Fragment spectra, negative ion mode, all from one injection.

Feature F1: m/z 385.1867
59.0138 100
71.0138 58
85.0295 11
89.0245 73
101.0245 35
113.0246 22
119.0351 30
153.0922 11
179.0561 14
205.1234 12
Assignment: Ion C19H29O8-, likely [M-H]- of C19H30O8; structure open. Collision energy 27.5.
Peak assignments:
- 59.0138 = C2H3O2-
- 71.0138 = C3H3O2-
- 85.0295 = C4H5O2-
- 89.0245 = C3H5O3-
- 101.0245 = C4H5O3-
- 113.0246 = C5H5O3-
- 119.0351 = C4H7O4-
- 153.0922 = C9H13O2-
- 179.0561 = C6H11O6-
- 205.1234 = C13H17O2-

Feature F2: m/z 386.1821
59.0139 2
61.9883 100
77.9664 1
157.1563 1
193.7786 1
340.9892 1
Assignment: The ion is C18H28NO8-. Collision energy 27.5.

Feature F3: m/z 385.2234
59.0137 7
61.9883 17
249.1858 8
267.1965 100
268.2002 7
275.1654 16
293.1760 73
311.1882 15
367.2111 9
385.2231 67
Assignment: The ion is C20H33O7-. Collision energy 27.5.
Peak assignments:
- 59.0137 = C2H3O2-
- 249.1858 = C16H25O2-
- 267.1965 = C16H27O3-
- 275.1654 = C17H23O3-
- 293.1760 = C17H25O4-
- 385.2231 = C20H33O7- precursor

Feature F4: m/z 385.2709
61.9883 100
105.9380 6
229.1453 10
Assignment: The ion is C20H37N2O5-. Collision energy 27.5.
Peak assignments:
- 229.1453 = C12H21O4-

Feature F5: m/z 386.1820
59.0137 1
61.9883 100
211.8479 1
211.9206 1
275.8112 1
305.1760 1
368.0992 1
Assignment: The ion is C18H28NO8-. Collision energy 27.5.

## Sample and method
Study organism: Sagittaria trifolia
MS platform: Q Exactive
Dataset: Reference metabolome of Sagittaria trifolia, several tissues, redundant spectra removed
